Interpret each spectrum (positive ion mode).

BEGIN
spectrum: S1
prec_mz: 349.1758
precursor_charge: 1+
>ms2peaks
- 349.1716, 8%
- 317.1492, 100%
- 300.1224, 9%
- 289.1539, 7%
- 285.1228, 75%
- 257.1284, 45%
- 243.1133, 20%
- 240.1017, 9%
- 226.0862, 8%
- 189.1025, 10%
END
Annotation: Ion C18H25N2O5+, likely [M+H]+ of C18H24N2O5; structure open. Confidence 0.98. Retention 342 s.
Fragment ions: 317.1492: C17H21N2O4+; 300.1224: C17H18NO4+; 289.1539: C16H21N2O3+; 285.1228: C16H17N2O3+; 257.1284: C15H17N2O2+; 243.1133: C14H15N2O2+; 240.1017: C15H14NO2+; 189.1025: C11H13N2O+

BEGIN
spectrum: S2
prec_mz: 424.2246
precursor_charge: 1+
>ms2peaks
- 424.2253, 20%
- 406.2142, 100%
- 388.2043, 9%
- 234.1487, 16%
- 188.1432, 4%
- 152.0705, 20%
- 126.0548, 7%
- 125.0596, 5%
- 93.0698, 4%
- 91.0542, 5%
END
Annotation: Ion C23H35ClNO4+, likely [M+H]+ of C23H34ClNO4; structure open. Confidence 0.90. Retention 344 s.
Fragment ions: 424.2253: precursor; 406.2142: C23H33ClNO3+; 388.2043: C23H31ClNO2+; 234.1487: C14H20NO2+; 152.0705: C8H10NO2+; 126.0548: C6H8NO2+; 125.0596: C7H9O2+; 91.0542: C7H7+

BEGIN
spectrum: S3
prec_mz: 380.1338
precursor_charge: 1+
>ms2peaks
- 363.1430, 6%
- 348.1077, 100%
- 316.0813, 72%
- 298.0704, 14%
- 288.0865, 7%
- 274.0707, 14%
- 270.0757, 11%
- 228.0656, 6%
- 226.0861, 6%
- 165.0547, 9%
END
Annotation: Ion C18H22NO8+, likely [M+H]+ of C18H21NO8; structure open. Confidence 0.97. Retention 356 s.
Fragment ions: 348.1077: C17H18NO7+; 316.0813: C16H14NO6+; 298.0704: C16H12NO5+; 288.0865: C15H14NO5+; 274.0707: C14H12NO5+; 270.0757: C15H12NO4+; 228.0656: C13H10NO3+; 226.0861: C14H12NO2+; 165.0547: C9H9O3+

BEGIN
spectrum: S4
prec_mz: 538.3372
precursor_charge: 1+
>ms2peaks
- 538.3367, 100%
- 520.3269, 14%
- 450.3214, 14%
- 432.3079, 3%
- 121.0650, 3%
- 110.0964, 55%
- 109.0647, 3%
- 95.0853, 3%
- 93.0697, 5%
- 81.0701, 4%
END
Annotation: The ion is C29H48NO8+. Confidence 0.94. Retention 367 s.
Fragment ions: 538.3367: precursor; 520.3269: C29H46NO7+; 450.3214: C26H44NO5+; 121.0650: C8H9O+; 110.0964: C7H12N+; 109.0647: C7H9O+; 95.0853: C7H11+; 93.0697: C7H9+; 81.0701: C6H9+

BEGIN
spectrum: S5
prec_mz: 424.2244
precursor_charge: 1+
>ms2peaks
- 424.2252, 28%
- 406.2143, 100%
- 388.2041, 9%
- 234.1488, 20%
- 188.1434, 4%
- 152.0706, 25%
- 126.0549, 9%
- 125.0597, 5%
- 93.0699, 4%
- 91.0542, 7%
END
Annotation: Ion C23H35ClNO4+, likely [M+H]+ of C23H34ClNO4; structure open. Confidence 0.90. Retention 369 s.
Fragment ions: 424.2252: precursor; 406.2143: C23H33ClNO3+; 388.2041: C23H31ClNO2+; 234.1488: C14H20NO2+; 188.1434: C13H18N+; 152.0706: C8H10NO2+; 126.0549: C6H8NO2+; 125.0597: C7H9O2+; 93.0699: C7H9+; 91.0542: C7H7+

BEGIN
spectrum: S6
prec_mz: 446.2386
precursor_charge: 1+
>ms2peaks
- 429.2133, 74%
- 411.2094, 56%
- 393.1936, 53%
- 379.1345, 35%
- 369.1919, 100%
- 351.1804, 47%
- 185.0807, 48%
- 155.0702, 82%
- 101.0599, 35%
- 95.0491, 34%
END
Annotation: The ion is C21H36NO9+. Confidence 0.97. Retention 409 s.
Fragment ions: 429.2133: C21H33O9+; 369.1919: C19H29O7+; 351.1804: C19H27O6+; 185.0807: C9H13O4+; 155.0702: C8H11O3+; 101.0599: C5H9O2+; 95.0491: C6H7O+

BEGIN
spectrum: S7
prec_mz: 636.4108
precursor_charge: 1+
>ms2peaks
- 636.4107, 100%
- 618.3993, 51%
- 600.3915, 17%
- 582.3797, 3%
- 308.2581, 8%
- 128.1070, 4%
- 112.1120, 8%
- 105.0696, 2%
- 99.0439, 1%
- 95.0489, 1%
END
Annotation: Ion C35H58NO9+; neutral C35H57NO9, RDBE 8; structure open. Retention 443 s.
Fragment ions: 636.4107: precursor; 618.3993: C35H56NO8+; 600.3915: C35H54NO7+; 582.3797: C35H52NO6+; 308.2581: C19H34NO2+; 128.1070: C7H14NO+; 112.1120: C7H14N+

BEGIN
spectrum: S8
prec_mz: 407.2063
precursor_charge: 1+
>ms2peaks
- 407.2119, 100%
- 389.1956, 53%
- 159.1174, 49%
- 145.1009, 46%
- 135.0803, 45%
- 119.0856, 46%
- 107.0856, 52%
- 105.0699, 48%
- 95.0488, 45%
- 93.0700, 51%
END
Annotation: Not annotated. Retention 462 s.

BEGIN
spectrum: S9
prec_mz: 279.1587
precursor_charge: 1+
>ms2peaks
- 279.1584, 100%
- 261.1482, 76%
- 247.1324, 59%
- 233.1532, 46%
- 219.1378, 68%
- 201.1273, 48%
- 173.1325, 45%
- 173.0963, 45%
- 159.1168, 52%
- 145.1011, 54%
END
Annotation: Level 3: related to the [M+H]+ ion of Damsin, C=C1C(=O)OC2C1CCC(C)C1CCC(=O)C12C, with +CH2O (+30.0106 Da). So [M+H]+ of C16H22O4. Treat the relationship as a lead only. Retention 485 s.
Fragment ions: 279.1584: precursor; 261.1482: C16H21O3+; 233.1532: C15H21O2+; 219.1378: C14H19O2+; 201.1273: C14H17O+; 173.0963: C12H13O+; 159.1168: C12H15+

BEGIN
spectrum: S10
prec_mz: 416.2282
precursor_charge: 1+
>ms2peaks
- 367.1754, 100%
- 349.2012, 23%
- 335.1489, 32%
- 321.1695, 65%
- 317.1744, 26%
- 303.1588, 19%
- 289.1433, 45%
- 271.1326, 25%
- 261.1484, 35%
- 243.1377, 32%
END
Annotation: Ion C20H34NO8+, likely [M+NH4]+ of C20H30O8; structure open. Confidence 0.98. Retention 530 s.
Fragment ions: 367.1754: C19H27O7+; 335.1489: C18H23O6+; 321.1695: C18H25O5+; 317.1744: C19H25O4+; 303.1588: C18H23O4+; 289.1433: C17H21O4+; 271.1326: C17H19O3+

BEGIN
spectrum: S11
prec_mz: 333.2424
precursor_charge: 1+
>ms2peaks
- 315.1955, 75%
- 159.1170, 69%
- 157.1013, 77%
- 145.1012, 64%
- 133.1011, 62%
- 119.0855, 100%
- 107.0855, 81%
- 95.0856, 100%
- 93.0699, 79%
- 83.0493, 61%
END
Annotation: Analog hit: nandrolone | CC12CCC3C4=C(CCC3C1CCC2O)CC(=O)CC4 | [M+H]+ | delta +58.0419 | +C3H6O. That gives C21H32O3 ([M+H]+). The scaffold is a hypothesis. Retention 550 s.
Fragment ions: 159.1170: C12H15+; 119.0855: C9H11+; 107.0855: C8H11+; 95.0856: C7H11+; 93.0699: C7H9+; 83.0493: C5H7O+

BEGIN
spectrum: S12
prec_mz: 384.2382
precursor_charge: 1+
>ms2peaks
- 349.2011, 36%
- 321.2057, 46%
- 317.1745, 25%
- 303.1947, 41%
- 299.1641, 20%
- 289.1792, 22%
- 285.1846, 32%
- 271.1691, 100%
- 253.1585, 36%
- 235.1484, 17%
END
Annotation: Ion C20H34NO6+, likely [M+NH4]+ of C20H30O6; structure open. Confidence 0.95. Retention 552 s.
Fragment ions: 349.2011: C20H29O5+; 321.2057: C19H29O4+; 317.1745: C19H25O4+; 303.1947: C19H27O3+; 299.1641: C19H23O3+; 289.1792: C18H25O3+; 285.1846: C19H25O2+; 271.1691: C18H23O2+; 253.1585: C18H21O+; 235.1484: C18H19+

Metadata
Source given for the study: environmental samples
Acquired on: Q Exactive
Method: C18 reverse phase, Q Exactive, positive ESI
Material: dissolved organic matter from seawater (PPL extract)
Extract: solid phase extraction (PPL), methanol
Dataset: Lab ETNP 2017 and 2018
Keywords: DOM, marine metabolomes
